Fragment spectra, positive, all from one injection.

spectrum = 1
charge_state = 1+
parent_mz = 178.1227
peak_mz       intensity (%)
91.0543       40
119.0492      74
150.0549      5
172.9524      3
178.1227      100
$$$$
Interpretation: Composition C11H16NO+; not identified further. (p = 1.00). RT 10.9 min.
Structure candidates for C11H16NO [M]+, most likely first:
[(E)-2-(4-hydroxyphenyl)ethenyl]-trimethylazanium, C[N+](C)(C)C=Cc1ccc(O)cc1 0.12
trimethyl(phenacyl)azanium, C[N+](C)(C)CC(=O)c1ccccc1 0.10
trimethyl-(4-methylbenzoyl)azanium, Cc1ccc(C(=O)[N+](C)(C)C)cc1 0.06
(2-formylphenyl)methyl-trimethylazanium, C[N+](C)(C)Cc1ccccc1C=O 0.05
something else 0.67
Assigned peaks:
91.0543 = C7H7+
119.0492 = C8H7O+
178.1227 = C11H16NO+ (precursor)

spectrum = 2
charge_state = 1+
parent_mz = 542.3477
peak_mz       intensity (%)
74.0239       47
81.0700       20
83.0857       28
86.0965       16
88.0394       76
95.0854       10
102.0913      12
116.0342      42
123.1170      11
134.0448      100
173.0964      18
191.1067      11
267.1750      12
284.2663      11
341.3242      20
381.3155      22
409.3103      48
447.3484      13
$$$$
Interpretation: Composition C32H48NO6+; not identified further. (p = 0.94). RT 11.4 min.
Assigned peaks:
74.0239 = C2H4NO2+
81.0700 = C6H9+
83.0857 = C6H11+
86.0965 = C5H12N+
88.0394 = C3H6NO2+
95.0854 = C7H11+
102.0913 = C5H12NO+
116.0342 = C4H6NO3+
123.1170 = C9H15+
134.0448 = C4H8NO4+
173.0964 = C12H13O+
191.1067 = C12H15O2+
267.1750 = C19H23O+
381.3155 = C27H41O+
409.3103 = C28H41O2+

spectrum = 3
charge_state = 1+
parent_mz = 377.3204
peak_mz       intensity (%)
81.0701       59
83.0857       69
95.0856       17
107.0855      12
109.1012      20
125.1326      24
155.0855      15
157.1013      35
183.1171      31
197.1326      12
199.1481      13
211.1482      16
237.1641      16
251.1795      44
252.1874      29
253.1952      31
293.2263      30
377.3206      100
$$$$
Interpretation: Composition C28H41+; not identified further. Class: Steroids and steroid derivatives. (p = 0.94). RT 10.6 min.
Structure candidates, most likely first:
CC(C)C(C)C=CC(C)C1CCC2C3=CC=C4C=CCCC4(C)C3=CCC21C as [M+H]+ 0.10
1alpha-hydroxyvitamin D2, C=C1C(=CC=C2CCCC3(C)C2CCC3C(C)C=CC(C)C(C)C)CC(O)CC1O as [M+H-2H2O]+ 0.03
something else 0.87
Assigned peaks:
81.0701 = C6H9+
83.0857 = C6H11+
95.0856 = C7H11+
107.0855 = C8H11+
109.1012 = C8H13+
125.1326 = C9H17+
155.0855 = C12H11+
157.1013 = C12H13+
183.1171 = C14H15+
197.1326 = C15H17+
199.1481 = C15H19+
211.1482 = C16H19+
237.1641 = C18H21+
251.1795 = C19H23+
252.1874 = C19H24+•
253.1952 = C19H25+
293.2263 = C22H29+
377.3206 = C28H41+ (precursor)

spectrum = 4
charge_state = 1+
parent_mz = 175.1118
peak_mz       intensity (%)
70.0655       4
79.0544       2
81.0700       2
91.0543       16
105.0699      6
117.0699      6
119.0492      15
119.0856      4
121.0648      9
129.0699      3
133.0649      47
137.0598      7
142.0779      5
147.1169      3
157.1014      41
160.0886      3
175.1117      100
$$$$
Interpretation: Composition C12H15O+; not identified further. (p = 1.00). RT 10.8 min.
Assigned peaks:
79.0544 = C6H7+
81.0700 = C6H9+
91.0543 = C7H7+
105.0699 = C8H9+
117.0699 = C9H9+
119.0492 = C8H7O+
119.0856 = C9H11+
121.0648 = C8H9O+
129.0699 = C10H9+
133.0649 = C9H9O+
142.0779 = C11H10+•
147.1169 = C11H15+
157.1014 = C12H13+
175.1117 = C12H15O+ (precursor)

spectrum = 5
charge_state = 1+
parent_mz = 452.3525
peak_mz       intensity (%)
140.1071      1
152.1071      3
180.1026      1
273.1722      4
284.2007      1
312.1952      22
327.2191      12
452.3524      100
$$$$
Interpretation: The ion is best explained as C30H46NO2+. RT 10.9 min.
Assigned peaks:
140.1071 = C8H14NO+
152.1071 = C9H14NO+
180.1026 = C10H14NO2+
273.1722 = C17H23NO2+•
284.2007 = C19H26NO+
312.1952 = C20H26NO2+
327.2191 = C21H29NO2+•
452.3524 = C30H46NO2+ (precursor)

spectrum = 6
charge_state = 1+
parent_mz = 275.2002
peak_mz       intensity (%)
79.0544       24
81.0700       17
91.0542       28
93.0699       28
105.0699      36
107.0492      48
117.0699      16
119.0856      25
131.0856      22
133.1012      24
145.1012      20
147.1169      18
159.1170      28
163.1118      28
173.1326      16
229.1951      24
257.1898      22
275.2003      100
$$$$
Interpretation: Composition C18H27O2+; not identified further. (p = 1.00). RT 11.0 min.
Assigned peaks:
79.0544 = C6H7+
81.0700 = C6H9+
91.0542 = C7H7+
93.0699 = C7H9+
105.0699 = C8H9+
107.0492 = C7H7O+
117.0699 = C9H9+
119.0856 = C9H11+
131.0856 = C10H11+
133.1012 = C10H13+
145.1012 = C11H13+
147.1169 = C11H15+
159.1170 = C12H15+
163.1118 = C11H15O+
173.1326 = C13H17+
229.1951 = C17H25+
257.1898 = C18H25O+
275.2003 = C18H27O2+ (precursor)

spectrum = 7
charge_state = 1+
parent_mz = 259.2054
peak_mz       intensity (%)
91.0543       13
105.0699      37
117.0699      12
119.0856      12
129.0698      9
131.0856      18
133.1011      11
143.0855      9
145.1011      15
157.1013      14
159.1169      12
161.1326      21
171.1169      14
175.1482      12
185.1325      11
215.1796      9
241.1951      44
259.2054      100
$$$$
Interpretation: Composition C18H27O+; not identified further. Class: Fatty Acyls. (p = 1.00). RT 11.1 min.
Assigned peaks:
91.0543 = C7H7+
105.0699 = C8H9+
117.0699 = C9H9+
119.0856 = C9H11+
129.0698 = C10H9+
131.0856 = C10H11+
133.1011 = C10H13+
143.0855 = C11H11+
145.1011 = C11H13+
157.1013 = C12H13+
159.1169 = C12H15+
161.1326 = C12H17+
171.1169 = C13H15+
175.1482 = C13H19+
185.1325 = C14H17+
215.1796 = C16H23+
241.1951 = C18H25+
259.2054 = C18H27O+ (precursor)

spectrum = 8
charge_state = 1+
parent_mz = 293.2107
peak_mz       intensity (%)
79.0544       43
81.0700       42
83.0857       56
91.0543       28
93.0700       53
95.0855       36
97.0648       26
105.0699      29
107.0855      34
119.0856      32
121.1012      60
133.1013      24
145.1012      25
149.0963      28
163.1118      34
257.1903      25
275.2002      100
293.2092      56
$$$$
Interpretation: C18H32O5, seen as [M+H-2H2O]+: FA 18:2;O3. RT 10.8 min.
Assigned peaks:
79.0544 = C6H7+
81.0700 = C6H9+
83.0857 = C6H11+
91.0543 = C7H7+
93.0700 = C7H9+
95.0855 = C7H11+
97.0648 = C6H9O+
105.0699 = C8H9+
107.0855 = C8H11+
119.0856 = C9H11+
121.1012 = C9H13+
133.1013 = C10H13+
145.1012 = C11H13+
149.0963 = C10H13O+
163.1118 = C11H15O+
257.1903 = C18H25O+
275.2002 = C18H27O2+
293.2092 = C18H29O3+ (precursor)

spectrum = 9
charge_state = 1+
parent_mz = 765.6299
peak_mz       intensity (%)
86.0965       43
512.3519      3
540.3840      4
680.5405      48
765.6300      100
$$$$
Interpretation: Unknown. RT 11.4 min.

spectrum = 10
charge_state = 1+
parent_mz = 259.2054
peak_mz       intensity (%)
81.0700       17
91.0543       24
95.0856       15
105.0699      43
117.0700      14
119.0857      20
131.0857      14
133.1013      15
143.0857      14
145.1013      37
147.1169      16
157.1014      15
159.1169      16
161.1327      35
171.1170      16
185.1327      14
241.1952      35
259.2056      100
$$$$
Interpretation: Composition C18H27O+; not identified further. (p = 1.00). RT 10.6 min.
Assigned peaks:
81.0700 = C6H9+
91.0543 = C7H7+
95.0856 = C7H11+
105.0699 = C8H9+
117.0700 = C9H9+
119.0857 = C9H11+
131.0857 = C10H11+
133.1013 = C10H13+
143.0857 = C11H11+
145.1013 = C11H13+
147.1169 = C11H15+
157.1014 = C12H13+
159.1169 = C12H15+
161.1327 = C12H17+
171.1170 = C13H15+
185.1327 = C14H17+
241.1952 = C18H25+
259.2056 = C18H27O+ (precursor)

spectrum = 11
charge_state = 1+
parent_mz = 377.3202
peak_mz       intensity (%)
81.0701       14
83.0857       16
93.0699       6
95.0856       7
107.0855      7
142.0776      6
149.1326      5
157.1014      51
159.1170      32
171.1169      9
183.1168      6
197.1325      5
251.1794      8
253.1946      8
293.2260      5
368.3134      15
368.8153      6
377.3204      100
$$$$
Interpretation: Composition C28H41+; not identified further. (p = 0.99). RT 11.2 min.
Structure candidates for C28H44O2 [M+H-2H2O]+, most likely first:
CC1=C(C=CC2=CCCC3(C)C2CCC3C(C)C=CC(C)C(C)C)CC(O)CC1O 0.06
CC(C)C(C)C=CC(C)C1CCC2C3=C(CCC21C)C1(C)CCC(O)CC1(O)C=C3 (in silico) 0.05
something else 0.89
Assigned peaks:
81.0701 = C6H9+
83.0857 = C6H11+
93.0699 = C7H9+
95.0856 = C7H11+
107.0855 = C8H11+
142.0776 = C11H10+•
149.1326 = C11H17+
157.1014 = C12H13+
159.1170 = C12H15+
171.1169 = C13H15+
183.1168 = C14H15+
197.1325 = C15H17+
251.1794 = C19H23+
253.1946 = C19H25+
293.2260 = C22H29+
377.3204 = C28H41+ (precursor)

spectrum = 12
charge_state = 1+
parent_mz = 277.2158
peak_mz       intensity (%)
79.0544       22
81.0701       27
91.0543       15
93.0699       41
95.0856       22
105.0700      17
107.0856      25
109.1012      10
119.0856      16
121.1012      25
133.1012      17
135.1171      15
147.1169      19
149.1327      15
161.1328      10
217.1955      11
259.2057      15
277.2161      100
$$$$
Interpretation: Composition C18H29O2+; not identified further. (p = 1.00). RT 11.2 min.
Assigned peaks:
79.0544 = C6H7+
81.0701 = C6H9+
91.0543 = C7H7+
93.0699 = C7H9+
95.0856 = C7H11+
105.0700 = C8H9+
107.0856 = C8H11+
109.1012 = C8H13+
119.0856 = C9H11+
121.1012 = C9H13+
133.1012 = C10H13+
135.1171 = C10H15+
147.1169 = C11H15+
149.1327 = C11H17+
161.1328 = C12H17+
217.1955 = C16H25+
259.2057 = C18H27O+
277.2161 = C18H29O2+ (precursor)

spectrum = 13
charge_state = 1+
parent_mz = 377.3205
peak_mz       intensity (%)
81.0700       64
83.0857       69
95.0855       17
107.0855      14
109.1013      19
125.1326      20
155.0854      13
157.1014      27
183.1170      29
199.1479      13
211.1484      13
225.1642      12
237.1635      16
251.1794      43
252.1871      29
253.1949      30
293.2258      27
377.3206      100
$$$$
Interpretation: Composition C28H41+; not identified further. (p = 0.94). RT 10.8 min.
Structure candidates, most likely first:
CC(C)C(C)C=CC(C)C1CCC2C3=CC=C4C=CCCC4(C)C3=CCC21C as [M+H]+ 0.10
1alpha-hydroxyvitamin D2, C=C1C(=CC=C2CCCC3(C)C2CCC3C(C)C=CC(C)C(C)C)CC(O)CC1O as [M+H-2H2O]+ 0.03
something else 0.87
Assigned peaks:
81.0700 = C6H9+
83.0857 = C6H11+
95.0855 = C7H11+
107.0855 = C8H11+
109.1013 = C8H13+
125.1326 = C9H17+
155.0854 = C12H11+
157.1014 = C12H13+
183.1170 = C14H15+
199.1479 = C15H19+
211.1484 = C16H19+
225.1642 = C17H21+
237.1635 = C18H21+
251.1794 = C19H23+
252.1871 = C19H24+•
253.1949 = C19H25+
293.2258 = C22H29+
377.3206 = C28H41+ (precursor)

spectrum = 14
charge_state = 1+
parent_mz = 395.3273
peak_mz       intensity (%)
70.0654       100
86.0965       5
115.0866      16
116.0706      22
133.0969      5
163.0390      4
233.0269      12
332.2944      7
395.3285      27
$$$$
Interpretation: Ion C23H43N2O3+, likely [M+H]+ of C23H42N2O3; structure open. (p = 0.93). RT 11.1 min.
Assigned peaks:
70.0654 = C4H8N+
86.0965 = C5H12N+
115.0866 = C5H11N2O+
116.0706 = C5H10NO2+
133.0969 = C5H13N2O2+
163.0390 = C9H7O3+
332.2944 = C22H38NO+
395.3285 = C23H43N2O3+ (precursor)

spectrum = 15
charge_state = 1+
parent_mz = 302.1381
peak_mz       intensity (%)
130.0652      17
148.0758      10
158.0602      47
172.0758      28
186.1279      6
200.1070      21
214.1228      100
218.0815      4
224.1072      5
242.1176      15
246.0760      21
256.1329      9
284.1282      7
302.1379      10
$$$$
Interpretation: Ion C17H20NO4+, likely [M+H]+ of C17H19NO4; structure open. (p = 0.82). RT 10.8 min.
Assigned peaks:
130.0652 = C9H8N+
148.0758 = C9H10NO+
158.0602 = C10H8NO+
172.0758 = C11H10NO+
186.1279 = C13H16N+
200.1070 = C13H14NO+
214.1228 = C14H16NO+
218.0815 = C12H12NO3+
224.1072 = C15H14NO+
242.1176 = C15H16NO2+
246.0760 = C13H12NO4+
256.1329 = C16H18NO2+
284.1282 = C17H18NO3+
302.1379 = C17H20NO4+ (precursor)

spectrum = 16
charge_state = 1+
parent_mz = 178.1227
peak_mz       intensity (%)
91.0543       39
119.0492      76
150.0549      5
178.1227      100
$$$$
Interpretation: Composition C11H16NO+; not identified further. (p = 1.00). RT 11.5 min.
Structure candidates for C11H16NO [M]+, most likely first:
[(E)-2-(4-hydroxyphenyl)ethenyl]-trimethylazanium, C[N+](C)(C)C=Cc1ccc(O)cc1 0.12
trimethyl(phenacyl)azanium, C[N+](C)(C)CC(=O)c1ccccc1 0.10
trimethyl-(4-methylbenzoyl)azanium, Cc1ccc(C(=O)[N+](C)(C)C)cc1 0.06
(2-formylphenyl)methyl-trimethylazanium, C[N+](C)(C)Cc1ccccc1C=O 0.05
something else 0.67
Assigned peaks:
91.0543 = C7H7+
119.0492 = C8H7O+
178.1227 = C11H16NO+ (precursor)

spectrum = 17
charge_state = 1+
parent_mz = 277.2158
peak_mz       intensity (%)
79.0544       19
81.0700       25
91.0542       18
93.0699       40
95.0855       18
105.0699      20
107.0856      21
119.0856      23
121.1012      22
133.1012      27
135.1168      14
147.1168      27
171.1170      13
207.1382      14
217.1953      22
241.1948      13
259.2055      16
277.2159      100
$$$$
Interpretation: Composition C18H29O2+; not identified further. (p = 1.00). RT 11.0 min.
Assigned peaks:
79.0544 = C6H7+
81.0700 = C6H9+
91.0542 = C7H7+
93.0699 = C7H9+
95.0855 = C7H11+
105.0699 = C8H9+
107.0856 = C8H11+
119.0856 = C9H11+
121.1012 = C9H13+
133.1012 = C10H13+
135.1168 = C10H15+
147.1168 = C11H15+
207.1382 = C13H19O2+
217.1953 = C16H25+
241.1948 = C18H25+
259.2055 = C18H27O+
277.2159 = C18H29O2+ (precursor)

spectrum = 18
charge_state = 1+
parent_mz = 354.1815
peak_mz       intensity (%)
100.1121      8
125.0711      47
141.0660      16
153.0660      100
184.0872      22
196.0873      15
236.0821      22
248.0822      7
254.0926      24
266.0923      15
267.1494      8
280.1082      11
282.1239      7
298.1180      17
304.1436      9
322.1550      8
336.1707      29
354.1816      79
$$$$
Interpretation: Ion C20H24N3O3+, likely [M+H]+ of C20H23N3O3; structure open. (p = 0.77). RT 11.3 min.
Structure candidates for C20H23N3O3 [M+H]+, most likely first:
Astepyrazinol B, COc1nc(C)c(=O)[nH]c1CC1C(=O)Nc2c(CC=C(C)C)cccc21 0.13
COc1nc(C)c(=O)[nH]c1Cc1c[nH]c2c(CC=C(C)C)c(O)ccc12 (in silico) 0.03
COc1nc(C)c(=O)[nH]c1Cc1c[nH]c2c(C(O)C=C(C)C)cccc12 (in silico) 0.03
COc1nc(C)c(=O)[nH]c1Cc1c[nH]c2c(CC=C(C)C)ccc(O)c12 (in silico) 0.03
something else 0.78
Assigned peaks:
100.1121 = C6H14N+
125.0711 = C6H9N2O+
141.0660 = C6H9N2O2+
153.0660 = C7H9N2O2+
184.0872 = C11H10N3+
196.0873 = C12H10N3+
236.0821 = C14H10N3O+
254.0926 = C14H12N3O2+
266.0923 = C15H12N3O2+
267.1494 = C17H19N2O+
280.1082 = C16H14N3O2+
282.1239 = C16H16N3O2+
298.1180 = C16H16N3O3+
304.1436 = C19H18N3O+
322.1550 = C19H20N3O2+
336.1707 = C20H22N3O2+
354.1816 = C20H24N3O3+ (precursor)

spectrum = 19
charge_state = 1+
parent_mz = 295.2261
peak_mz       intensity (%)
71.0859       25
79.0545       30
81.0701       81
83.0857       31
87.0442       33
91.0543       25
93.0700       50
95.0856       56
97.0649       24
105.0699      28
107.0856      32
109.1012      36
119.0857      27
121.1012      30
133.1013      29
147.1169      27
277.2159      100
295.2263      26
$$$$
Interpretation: Composition C18H31O3+; not identified further. (p = 1.00). RT 11.1 min.
Assigned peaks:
71.0859 = C5H11+
79.0545 = C6H7+
81.0701 = C6H9+
83.0857 = C6H11+
87.0442 = C4H7O2+
91.0543 = C7H7+
93.0700 = C7H9+
95.0856 = C7H11+
97.0649 = C6H9O+
105.0699 = C8H9+
107.0856 = C8H11+
109.1012 = C8H13+
119.0857 = C9H11+
121.1012 = C9H13+
133.1013 = C10H13+
147.1169 = C11H15+
277.2159 = C18H29O2+
295.2263 = C18H31O3+ (precursor)

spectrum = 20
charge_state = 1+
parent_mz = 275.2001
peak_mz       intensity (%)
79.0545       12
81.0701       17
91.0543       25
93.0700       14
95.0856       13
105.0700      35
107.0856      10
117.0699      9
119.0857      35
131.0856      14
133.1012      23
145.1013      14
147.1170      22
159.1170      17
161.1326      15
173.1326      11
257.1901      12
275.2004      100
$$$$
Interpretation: Composition C18H27O2+; not identified further. (p = 1.00). RT 11.2 min.
Assigned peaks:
79.0545 = C6H7+
81.0701 = C6H9+
91.0543 = C7H7+
93.0700 = C7H9+
95.0856 = C7H11+
105.0700 = C8H9+
107.0856 = C8H11+
117.0699 = C9H9+
119.0857 = C9H11+
131.0856 = C10H11+
133.1012 = C10H13+
145.1013 = C11H13+
147.1170 = C11H15+
159.1170 = C12H15+
161.1326 = C12H17+
173.1326 = C13H17+
257.1901 = C18H25O+
275.2004 = C18H27O2+ (precursor)

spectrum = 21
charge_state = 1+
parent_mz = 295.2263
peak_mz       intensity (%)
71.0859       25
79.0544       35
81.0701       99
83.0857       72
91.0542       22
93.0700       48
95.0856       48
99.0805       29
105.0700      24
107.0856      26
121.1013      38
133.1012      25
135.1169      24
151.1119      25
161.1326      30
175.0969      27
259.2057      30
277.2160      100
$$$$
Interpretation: Composition C18H31O3+; not identified further. (p = 1.00). RT 10.7 min.
Assigned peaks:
71.0859 = C5H11+
79.0544 = C6H7+
81.0701 = C6H9+
83.0857 = C6H11+
91.0542 = C7H7+
93.0700 = C7H9+
95.0856 = C7H11+
99.0805 = C6H11O+
105.0700 = C8H9+
107.0856 = C8H11+
121.1013 = C9H13+
133.1012 = C10H13+
135.1169 = C10H15+
151.1119 = C10H15O+
161.1326 = C12H17+
259.2057 = C18H27O+
277.2160 = C18H29O2+

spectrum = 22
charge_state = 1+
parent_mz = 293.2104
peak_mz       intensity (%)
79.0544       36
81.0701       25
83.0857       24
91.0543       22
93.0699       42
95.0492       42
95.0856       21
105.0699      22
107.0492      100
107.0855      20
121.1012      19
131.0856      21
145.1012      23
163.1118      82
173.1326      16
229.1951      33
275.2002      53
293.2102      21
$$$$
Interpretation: Composition C18H29O3+; not identified further. (p = 1.00). RT 11.0 min.
Assigned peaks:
79.0544 = C6H7+
81.0701 = C6H9+
83.0857 = C6H11+
91.0543 = C7H7+
93.0699 = C7H9+
95.0492 = C6H7O+
95.0856 = C7H11+
105.0699 = C8H9+
107.0492 = C7H7O+
107.0855 = C8H11+
121.1012 = C9H13+
131.0856 = C10H11+
145.1012 = C11H13+
163.1118 = C11H15O+
173.1326 = C13H17+
229.1951 = C17H25+
275.2002 = C18H27O2+
293.2102 = C18H29O3+ (precursor)

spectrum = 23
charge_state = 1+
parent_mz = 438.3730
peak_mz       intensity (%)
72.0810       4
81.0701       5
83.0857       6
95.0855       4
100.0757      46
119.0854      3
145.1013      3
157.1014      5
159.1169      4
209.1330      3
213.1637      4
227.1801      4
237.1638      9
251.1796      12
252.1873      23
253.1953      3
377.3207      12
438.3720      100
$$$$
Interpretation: Formula C30H47NO ([M+H]+), rings plus double bonds: 8. No structure assigned. RT 11.3 min.
Assigned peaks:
72.0810 = C4H10N+
81.0701 = C6H9+
83.0857 = C6H11+
95.0855 = C7H11+
100.0757 = C5H10NO+
119.0854 = C9H11+
145.1013 = C11H13+
157.1014 = C12H13+
159.1169 = C12H15+
209.1330 = C16H17+
213.1637 = C16H21+
227.1801 = C17H23+
237.1638 = C18H21+
251.1796 = C19H23+
252.1873 = C19H24+•
253.1953 = C19H25+
377.3207 = C28H41+
438.3720 = C30H48NO+ (precursor)

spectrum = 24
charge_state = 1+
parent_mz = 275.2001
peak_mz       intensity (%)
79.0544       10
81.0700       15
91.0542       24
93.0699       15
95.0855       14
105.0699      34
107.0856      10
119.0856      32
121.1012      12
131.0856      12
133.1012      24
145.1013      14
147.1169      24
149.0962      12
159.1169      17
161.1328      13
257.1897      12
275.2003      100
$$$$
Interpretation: Composition C18H27O2+; not identified further. (p = 1.00). RT 10.8 min.
Assigned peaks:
79.0544 = C6H7+
81.0700 = C6H9+
91.0542 = C7H7+
93.0699 = C7H9+
95.0855 = C7H11+
105.0699 = C8H9+
107.0856 = C8H11+
119.0856 = C9H11+
121.1012 = C9H13+
131.0856 = C10H11+
133.1012 = C10H13+
145.1013 = C11H13+
147.1169 = C11H15+
149.0962 = C10H13O+
159.1169 = C12H15+
161.1328 = C12H17+
257.1897 = C18H25O+
275.2003 = C18H27O2+ (precursor)

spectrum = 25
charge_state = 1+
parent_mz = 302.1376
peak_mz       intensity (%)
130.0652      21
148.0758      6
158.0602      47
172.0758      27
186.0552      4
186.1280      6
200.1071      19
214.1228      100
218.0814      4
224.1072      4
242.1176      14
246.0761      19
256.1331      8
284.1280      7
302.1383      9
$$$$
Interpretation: Ion C17H20NO4+, likely [M+H]+ of C17H19NO4; structure open. (p = 0.82). RT 10.9 min.
Assigned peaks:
130.0652 = C9H8N+
148.0758 = C9H10NO+
158.0602 = C10H8NO+
172.0758 = C11H10NO+
186.0552 = C11H8NO2+
186.1280 = C13H16N+
200.1071 = C13H14NO+
214.1228 = C14H16NO+
218.0814 = C12H12NO3+
224.1072 = C15H14NO+
242.1176 = C15H16NO2+
246.0761 = C13H12NO4+
256.1331 = C16H18NO2+
284.1280 = C17H18NO3+
302.1383 = C17H20NO4+ (precursor)

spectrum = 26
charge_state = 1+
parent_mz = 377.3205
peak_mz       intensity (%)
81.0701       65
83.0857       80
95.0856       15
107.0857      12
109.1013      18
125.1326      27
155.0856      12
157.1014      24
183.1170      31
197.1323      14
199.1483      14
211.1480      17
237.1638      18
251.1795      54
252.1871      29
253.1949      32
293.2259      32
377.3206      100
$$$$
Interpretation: Composition C28H41+; not identified further. (p = 0.94). RT 11.4 min.
Structure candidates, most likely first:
CC(C)C(C)C=CC(C)C1CCC2C3=CC=C4C=CCCC4(C)C3=CCC21C as [M+H]+ 0.10
1alpha-hydroxyvitamin D2, C=C1C(=CC=C2CCCC3(C)C2CCC3C(C)C=CC(C)C(C)C)CC(O)CC1O as [M+H-2H2O]+ 0.03
something else 0.87
Assigned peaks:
81.0701 = C6H9+
83.0857 = C6H11+
95.0856 = C7H11+
107.0857 = C8H11+
109.1013 = C8H13+
125.1326 = C9H17+
155.0856 = C12H11+
157.1014 = C12H13+
183.1170 = C14H15+
197.1323 = C15H17+
199.1483 = C15H19+
211.1480 = C16H19+
237.1638 = C18H21+
251.1795 = C19H23+
252.1871 = C19H24+•
253.1949 = C19H25+
293.2259 = C22H29+
377.3206 = C28H41+ (precursor)

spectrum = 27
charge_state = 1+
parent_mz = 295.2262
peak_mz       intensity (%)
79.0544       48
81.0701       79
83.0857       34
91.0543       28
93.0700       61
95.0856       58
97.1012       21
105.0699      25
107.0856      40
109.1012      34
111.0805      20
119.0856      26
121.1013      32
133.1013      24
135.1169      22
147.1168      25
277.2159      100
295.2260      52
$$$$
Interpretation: Composition C18H31O3+; not identified further. (p = 1.00). RT 11.4 min.
Assigned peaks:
79.0544 = C6H7+
81.0701 = C6H9+
83.0857 = C6H11+
91.0543 = C7H7+
93.0700 = C7H9+
95.0856 = C7H11+
97.1012 = C7H13+
105.0699 = C8H9+
107.0856 = C8H11+
109.1012 = C8H13+
111.0805 = C7H11O+
119.0856 = C9H11+
121.1013 = C9H13+
133.1013 = C10H13+
135.1169 = C10H15+
147.1168 = C11H15+
277.2159 = C18H29O2+
295.2260 = C18H31O3+ (precursor)

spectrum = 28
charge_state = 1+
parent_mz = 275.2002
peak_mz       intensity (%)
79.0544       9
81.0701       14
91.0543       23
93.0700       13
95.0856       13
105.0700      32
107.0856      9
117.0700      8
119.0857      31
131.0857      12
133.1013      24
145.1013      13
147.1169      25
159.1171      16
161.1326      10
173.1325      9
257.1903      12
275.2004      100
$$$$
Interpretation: Composition C18H27O2+; not identified further. (p = 1.00). RT 11.1 min.
Assigned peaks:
79.0544 = C6H7+
81.0701 = C6H9+
91.0543 = C7H7+
93.0700 = C7H9+
95.0856 = C7H11+
105.0700 = C8H9+
107.0856 = C8H11+
117.0700 = C9H9+
119.0857 = C9H11+
131.0857 = C10H11+
133.1013 = C10H13+
145.1013 = C11H13+
147.1169 = C11H15+
159.1171 = C12H15+
161.1326 = C12H17+
173.1325 = C13H17+
257.1903 = C18H25O+
275.2004 = C18H27O2+ (precursor)

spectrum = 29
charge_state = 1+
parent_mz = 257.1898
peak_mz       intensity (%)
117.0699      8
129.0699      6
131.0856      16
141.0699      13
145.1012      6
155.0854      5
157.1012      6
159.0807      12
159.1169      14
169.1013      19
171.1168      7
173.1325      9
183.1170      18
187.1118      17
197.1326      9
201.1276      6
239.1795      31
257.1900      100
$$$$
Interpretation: Composition C18H25O+; not identified further. (p = 1.00). RT 11.4 min.
Assigned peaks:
117.0699 = C9H9+
129.0699 = C10H9+
131.0856 = C10H11+
141.0699 = C11H9+
145.1012 = C11H13+
155.0854 = C12H11+
157.1012 = C12H13+
159.0807 = C11H11O+
159.1169 = C12H15+
169.1013 = C13H13+
171.1168 = C13H15+
173.1325 = C13H17+
183.1170 = C14H15+
187.1118 = C13H15O+
197.1326 = C15H17+
201.1276 = C14H17O+
239.1795 = C18H23+
257.1900 = C18H25O+ (precursor)

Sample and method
Sample origin: Ampelomyces
Acquired on: Q Exactive
Method: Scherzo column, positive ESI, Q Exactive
Material: fungal Mycelia
Extract: methanol-water (1:1)
Time: 24 h
Study: Tomato Endophyte Positive Mode
